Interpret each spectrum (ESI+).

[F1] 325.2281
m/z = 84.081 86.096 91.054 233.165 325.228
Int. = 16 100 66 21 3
ion = [C5H10N+] [C5H12N+] [C7H7+ benzyl/tropylium] [C14H21N2O+] [C21H29N2O+ (precursor)]
[M]+, C21H29N2O, CC[N+](CC)(CC(=O)Nc1c(C)cccc1C)Cc1ccccc1, Denatonium [level 2]. Compound class: Carboxylic acids and derivatives. Observed at 376 s.

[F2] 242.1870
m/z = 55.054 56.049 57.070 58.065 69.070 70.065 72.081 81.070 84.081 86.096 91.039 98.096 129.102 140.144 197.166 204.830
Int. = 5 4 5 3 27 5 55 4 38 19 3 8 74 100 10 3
ion = [C4H7+] - [C4H9+] - [C5H9+] [C4H8N+] [C4H10N+] [C6H9+] [C5H10N+] [C5H12N+] - [C6H12N+] [C6H13N2O+] [C9H18N+] [C11H21N2O+] -
The ion is C12H24N3O2+. Class: Carboxylic acids and derivatives. (p = 0.93). Observed at 174 s.

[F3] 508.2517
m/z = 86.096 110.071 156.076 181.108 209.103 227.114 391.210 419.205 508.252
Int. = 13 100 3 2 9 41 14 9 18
ion = [C5H12N+] [C5H8N3+] - - [C9H13N4O2+] [C9H15N4O3+] - - [C22H34N7O7+ (precursor)]
Likely formula C22H33N7O7 ([M+H]+, ion C22H34N7O7+). Class: Polypeptides. (p = 0.96). Observed at 159 s.
Candidates for C22H33N7O7 [M+H]+, with the chance of each: 21% CCC(C)C(NC(=O)CNC(=O)C1CCC(=O)N1)C(=O)NC(Cc1cnc[nH]1)C(=O)NC(C)C(=O)O (in silico); 79% not listed

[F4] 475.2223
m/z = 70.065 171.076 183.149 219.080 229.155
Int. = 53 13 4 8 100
ion = [C4H8N+] [C7H11N2O3+] [C10H19N2O+] - [C11H21N2O3+]
The ion is C20H35N4O7S+. (p = 1.00). Observed at 233 s.

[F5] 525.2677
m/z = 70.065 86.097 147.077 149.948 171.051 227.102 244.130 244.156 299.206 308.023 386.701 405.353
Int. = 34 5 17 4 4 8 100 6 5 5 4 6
ion = [C4H8N+] [C5H12N+] [C5H11N2O3+] - - [C10H15N2O4+] [C10H18N3O4+] [C13H18N5+] - - - -
Likely formula C23H36N6O8 ([M+H]+, ion C23H37N6O8+). Class: Polypeptides. (p = 0.91). Observed at 192 s.
Candidates for C23H36N6O8 [M+H]+, with the chance of each: 9% CC(C)CC(NC(=O)CNC(=O)C1CCC(=O)N1)C(=O)N1CCCC1C(=O)NC(CCC(N)=O)C(=O)O (in silico); 4% CCC(C)C(NC(=O)CNC(=O)C1CCC(=O)N1)C(=O)N1CCCC1C(=O)NC(CCC(N)=O)C(=O)O (in silico); 87% not listed

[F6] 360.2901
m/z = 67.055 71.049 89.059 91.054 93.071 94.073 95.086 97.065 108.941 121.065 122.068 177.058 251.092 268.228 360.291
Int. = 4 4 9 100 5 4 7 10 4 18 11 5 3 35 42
ion = - - - [C7H7+] [C7H9+] - [C7H11+] [C6H9O+] - [C8H9O+] - - - - [C23H38NO2+ (precursor)]
The ion is C23H38NO2+. Class: Benzene and substituted derivatives. (p = 1.00). Observed at 385 s.

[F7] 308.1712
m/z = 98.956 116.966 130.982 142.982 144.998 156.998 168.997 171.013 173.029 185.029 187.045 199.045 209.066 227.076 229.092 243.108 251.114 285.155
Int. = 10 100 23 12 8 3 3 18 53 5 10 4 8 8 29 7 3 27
Not annotated. Observed at 189 s.

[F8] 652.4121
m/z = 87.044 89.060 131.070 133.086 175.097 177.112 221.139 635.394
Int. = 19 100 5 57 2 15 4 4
ion = [C4H7O2+] [C4H9O2+] [C6H11O3+] [C6H13O3+] [C8H15O4+] [C8H17O4+] [C10H21O5+] -
Tentative: HO-PEG14-OH (C28H58O15, [M+NH4]+), OCCOCCOCCOCCOCCOCCOCCOCCOCCOCCOCCOCCOCCOCCO, or a close isomer. Observed at 266 s.

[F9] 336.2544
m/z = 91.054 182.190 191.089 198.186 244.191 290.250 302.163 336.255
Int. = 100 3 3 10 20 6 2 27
ion = [C7H7+] - - [C12H24NO+] [C13H26NO3+] - - [C20H34NO3+ (precursor)]
The ion is C20H34NO3+. (p = 1.00). Observed at 316 s.

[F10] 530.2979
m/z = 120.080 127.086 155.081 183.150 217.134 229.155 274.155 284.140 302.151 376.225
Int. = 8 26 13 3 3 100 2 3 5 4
ion = [C8H10N+] [C6H11N2O+] [C7H11N2O2+] - - [C11H21N2O3+] - - - -
Likely formula C27H39N5O6 ([M+H]+, ion C27H40N5O6+). Class: Polypeptides. (p = 0.98). Observed at 299 s.
Candidates for C27H39N5O6 [M+H]+, with the chance of each: 49% CCC(C)C(NC(=O)C1CCCN1C(=O)C(Cc1ccccc1)NC(=O)C1CCCN1C(=O)CN)C(=O)O; 21% CC(C)CC(NC(=O)C1CCCN1C(=O)C(Cc1ccccc1)NC(=O)C1CCCN1C(=O)CN)C(=O)O; 30% not listed

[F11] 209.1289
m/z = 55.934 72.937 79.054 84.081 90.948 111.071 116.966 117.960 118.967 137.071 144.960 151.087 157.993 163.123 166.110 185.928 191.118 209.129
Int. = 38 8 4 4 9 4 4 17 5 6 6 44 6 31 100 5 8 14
ion = - - [C6H7+] [C5H10N+] - - - - - [C7H9N2O+] - [C8H11N2O+] - [C10H15N2+] [C9H14N2O+•] - [C11H15N2O+] [C11H17N2O2+ (precursor)]
The ion is C11H17N2O2+. (p = 0.98). Observed at 289 s.

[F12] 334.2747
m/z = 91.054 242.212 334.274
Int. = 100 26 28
ion = [C7H7+] [C14H28NO2+] [C21H36NO2+ (precursor)]
Likely formula C21H36NO2 ([M]+, ion C21H36NO2+). (p = 0.94). Observed at 415 s.
Candidates for C21H36NO2 [M]+, with the chance of each: 23% C[N+](C)(CCCCCCCCCCCC(=O)O)Cc1ccccc1 (in silico); 77% not listed

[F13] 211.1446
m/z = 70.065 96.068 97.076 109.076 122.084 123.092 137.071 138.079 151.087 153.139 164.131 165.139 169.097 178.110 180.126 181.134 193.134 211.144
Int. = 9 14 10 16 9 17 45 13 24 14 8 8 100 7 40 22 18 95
ion = [C4H8N+] - [C5H9N2+] [C6H9N2+] - [C7H11N2+] [C7H9N2O+] [C7H10N2O+•] [C8H11N2O+] [C9H17N2+] - [C10H17N2+] [C8H13N2O2+] - [C10H16N2O+•] [C10H17N2O+] [C11H17N2O+] [C11H19N2O2+ (precursor)]
Likely formula C11H18N2O2 ([M+H]+, ion C11H19N2O2+). (p = 0.92). Observed at 307 s.
Candidates for C11H18N2O2 [M+H]+, with the chance of each: 8% CC(C)Cc1ncc(C(C)CO)[nH]c1=O (in silico); 5% Cyclo(proline-leucine), CC(C)CC1NC(=O)C2CCCN2C1=O; 3% 1-hydroxy-3-(2-methylpropyl)-6-propan-2-ylpyrazin-2-one, CC(C)Cc1ncc(C(C)C)n(O)c1=O; 84% not listed

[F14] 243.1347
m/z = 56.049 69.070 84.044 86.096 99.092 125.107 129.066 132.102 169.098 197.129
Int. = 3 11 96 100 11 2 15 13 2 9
ion = - [C5H9+] [C4H6NO+] [C5H12N+] [C5H11N2+] - [C5H9N2O2+] [C6H14NO2+] - [C10H17N2O2+]
The ion is C11H19N2O4+. Class: Carboxylic acids and derivatives. (p = 1.00). Observed at 200 s.

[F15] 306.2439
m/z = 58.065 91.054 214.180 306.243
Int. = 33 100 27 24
ion = [C3H8N+] [C7H7+] [C12H24NO2+] [C19H32NO2+ (precursor)]
Likely formula C19H32NO2 ([M]+, ion C19H32NO2+). Class: Benzene and substituted derivatives. (p = 0.98). Observed at 346 s.
Candidates for C19H32NO2 [M]+, with the chance of each: 21% C[N+](C)(CCCCCCCCCC(=O)O)Cc1ccccc1 (in silico); 79% not listed

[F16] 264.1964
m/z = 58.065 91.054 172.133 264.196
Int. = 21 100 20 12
ion = [C3H8N+] [C7H7+] [C9H18NO2+] [C16H26NO2+ (precursor)]
Likely formula C16H26NO2 ([M]+, ion C16H26NO2+). Class: Benzene and substituted derivatives. (p = 0.91). Observed at 233 s.
Candidates for C16H26NO2 [M]+, with the chance of each: 18% C[N+](C)(CCCCCCC(=O)O)Cc1ccccc1 (in silico); 82% not listed

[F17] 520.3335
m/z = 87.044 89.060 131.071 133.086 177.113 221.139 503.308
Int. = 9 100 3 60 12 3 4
ion = [C4H7O2+] [C4H9O2+ from *CCOCCO] [C6H11O3+] [C6H13O3+ from *CCOCCOCCO] [C8H17O4+ from *CCOCCOCCOCCO] [C10H21O5+ from *CCOCCOCCOCCOCCO] -
C22H46O12, seen as [M+NH4]+. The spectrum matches undecaethylene glycol, C(COCCOCCOCCOCCOCCOCCO)OCCOCCOCCOCCO (MSI level 2). Belongs to Organic oxygen compounds > Organooxygen compounds. Observed at 237 s.

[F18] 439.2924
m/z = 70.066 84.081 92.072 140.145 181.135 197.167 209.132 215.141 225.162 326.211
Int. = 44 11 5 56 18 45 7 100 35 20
ion = [C4H8N+] [C5H10N+] - - - - [C16H17+] [C13H17N3+•] - [C21H28NO2+]
Likely formula C22H38N4O5 ([M+H]+, ion C22H39N4O5+). Class: Carboxylic acids and derivatives. (p = 0.94). Observed at 311 s.

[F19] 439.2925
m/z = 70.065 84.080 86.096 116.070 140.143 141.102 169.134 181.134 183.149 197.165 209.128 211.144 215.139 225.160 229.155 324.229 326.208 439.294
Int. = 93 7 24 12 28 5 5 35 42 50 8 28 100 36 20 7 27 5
ion = [C4H8N+] [C5H10N+] [C5H12N+] [C5H10NO2+] [C9H18N+] [C7H13N2O+] [C9H17N2O+] [C10H17N2O+] [C10H19N2O+] [C11H21N2O+] [C11H17N2O2+] [C11H19N2O2+] [C10H19N2O3+] [C12H21N2O2+] [C11H21N2O3+] [C17H30N3O3+] [C16H28N3O4+] [C22H39N4O5+ (precursor)]
Likely formula C22H38N4O5 ([M+H]+, ion C22H39N4O5+). Class: Carboxylic acids and derivatives. (p = 0.94). Observed at 270 s.

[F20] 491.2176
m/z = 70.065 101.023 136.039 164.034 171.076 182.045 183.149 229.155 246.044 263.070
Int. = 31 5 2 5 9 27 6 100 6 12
ion = [C4H8N+] [C4H5O3+] - [C8H6NO3+] [C7H11N2O3+] [C8H8NO4+] [C10H19N2O+] [C11H21N2O3+] [C9H12NO5S+] -
The ion is C20H35N4O8S+. Class: Polypeptides. (p = 1.00). Observed at 155 s.

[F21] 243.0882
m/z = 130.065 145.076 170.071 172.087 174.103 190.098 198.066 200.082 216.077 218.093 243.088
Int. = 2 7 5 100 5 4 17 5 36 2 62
ion = [C9H8N+] [C9H9N2+] [C10H8N3+] [C10H10N3+] - - [C11H8N3O+] [C11H10N3O+] [C11H10N3O2+] - [C12H11N4O2+ (precursor)]
lumichrome, C12H10N4O2, [M+H]+, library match (level 2). SMILES Cc1cc2nc3nc(O)nc(O)c3nc2cc1C Stereochemistry is not determined. Class: Organoheterocyclic compounds / Pteridines and derivatives. Observed at 295 s.

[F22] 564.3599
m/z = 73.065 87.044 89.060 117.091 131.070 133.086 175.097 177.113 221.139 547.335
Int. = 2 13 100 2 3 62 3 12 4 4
ion = [C4H9O+] [C4H7O2+] [C4H9O2+ from *CCOCCO] [C6H13O2+] [C6H11O3+] [C6H13O3+ from *CCOCCOCCO] [C8H15O4+] [C8H17O4+ from *CCOCCOCCOCCO] [C10H21O5+ from *CCOCCOCCOCCOCCO] -
C24H50O13, seen as [M+NH4]+. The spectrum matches dodecaethylene glycol, OCCOCCOCCOCCOCCOCCOCCOCCOCCOCCOCCOCCO (MSI level 2). Compound class: Organic oxygen compounds > Organooxygen compounds. Observed at 248 s.

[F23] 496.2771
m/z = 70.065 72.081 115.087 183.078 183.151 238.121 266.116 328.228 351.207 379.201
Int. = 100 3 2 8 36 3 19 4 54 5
ion = [C4H8N+] - - - - - [C15H14N4O+•] - [C22H27N2O2+] -
Likely formula C23H37N5O7 ([M+H]+, ion C23H38N5O7+). Class: Polypeptides. (p = 0.94). Observed at 253 s.
Candidates for C23H37N5O7 [M+H]+, with the chance of each: 8% CCC(C)C(NC(=O)C1CCCN1C(=O)CNC(=O)C1CCC(=O)N1)C(=O)NC(C(=O)O)C(C)C (in silico); 6% CC(C)CC(NC(=O)C1CCCN1C(=O)CNC(=O)C1CCC(=O)N1)C(=O)NC(C(=O)O)C(C)C (in silico); 86% not listed

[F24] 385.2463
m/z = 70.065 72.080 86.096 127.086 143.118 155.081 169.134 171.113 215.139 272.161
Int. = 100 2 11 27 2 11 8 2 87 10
ion = [C4H8N+] - [C5H12N+] [C6H11N2O+] - [C7H11N2O2+] [C9H17N2O+] - [C10H19N2O3+] [C12H22N3O4+]
Likely formula C18H32N4O5 ([M+H]+, ion C18H33N4O5+). Class: Polypeptides. (p = 0.99). Observed at 198 s.
Candidates for C18H32N4O5 [M+H]+, with the chance of each: 11% CC(C)CC(N)C(=O)NCC(=O)N1CCCC1C(=O)NC(C(=O)O)C(C)C (in silico); 9% CCC(C)C(N)C(=O)NCC(=O)N1CCCC1C(=O)NC(C(=O)O)C(C)C (in silico); 80% not listed

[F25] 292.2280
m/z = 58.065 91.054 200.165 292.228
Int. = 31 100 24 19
ion = [C3H8N+] [C7H7+] [C11H22NO2+] [C18H30NO2+ (precursor)]
Likely formula C18H30NO2 ([M]+, ion C18H30NO2+). Class: Benzene and substituted derivatives. (p = 0.92). Observed at 309 s.
Candidates for C18H30NO2 [M]+, with the chance of each: 13% C[N+](C)(CCCCCCCCC(=O)O)Cc1ccccc1 (in silico); 87% not listed

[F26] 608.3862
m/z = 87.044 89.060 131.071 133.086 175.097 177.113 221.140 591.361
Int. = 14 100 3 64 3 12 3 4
ion = [C4H7O2+] [C4H9O2+] - [C6H13O3+] - [C8H17O4+] - -
C26H54O14, [M+NH4]+: HO-PEG13-OH or an isomer (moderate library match). OCCOCCOCCOCCOCCOCCOCCOCCOCCOCCOCCOCCOCCO. Observed at 257 s.

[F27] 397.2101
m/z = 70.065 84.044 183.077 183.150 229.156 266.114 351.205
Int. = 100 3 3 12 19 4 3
ion = [C4H8N+] - - [C10H19N2O+] [C11H21N2O3+] - -
Likely formula C18H28N4O6 ([M+H]+, ion C18H29N4O6+). Class: Polypeptides. (p = 0.91). Observed at 214 s.
Candidates for C18H28N4O6 [M+H]+, with the chance of each: 11% CCC(C)C(NC(=O)C1CCCN1C(=O)CNC(=O)C1CCC(=O)N1)C(=O)O (in silico); 3% CC(C)CC(NC(=O)C1CCCN1C(=O)CNC(=O)C1CCC(=O)N1)C(=O)O (in silico); 86% not listed

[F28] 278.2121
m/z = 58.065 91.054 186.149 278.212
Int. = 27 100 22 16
ion = [C3H8N+] [C7H7+] [C10H20NO2+] [C17H28NO2+ (precursor)]
Likely formula C17H28NO2 ([M]+, ion C17H28NO2+). Class: Benzene and substituted derivatives. (p = 0.91). Observed at 271 s.
Candidates for C17H28NO2 [M]+, with the chance of each: 24% C[N+](C)(CCCCCCCC(=O)O)Cc1ccccc1 (in silico); 76% not listed

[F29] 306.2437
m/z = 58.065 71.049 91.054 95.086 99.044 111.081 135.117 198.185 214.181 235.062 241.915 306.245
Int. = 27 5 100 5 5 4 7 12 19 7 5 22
ion = [C3H8N+] [C4H7O+] [C7H7+] [C7H11+] [C5H7O2+] [C7H11O+] [C10H15+] [C12H24NO+] [C12H24NO2+] - - [C19H32NO2+ (precursor)]
The ion is C19H32NO2+. Class: Benzene and substituted derivatives. (p = 1.00). Observed at 246 s.

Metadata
Organism or sample type: Escherichia coli
Acquired on: Orbitrap ID-X
Study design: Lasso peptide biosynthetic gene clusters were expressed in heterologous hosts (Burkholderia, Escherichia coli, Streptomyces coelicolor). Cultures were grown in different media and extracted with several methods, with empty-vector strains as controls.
Genotype: empty vector control
Method: Orbitrap ID-X LC-MS/MS
Extract: butanol
Study: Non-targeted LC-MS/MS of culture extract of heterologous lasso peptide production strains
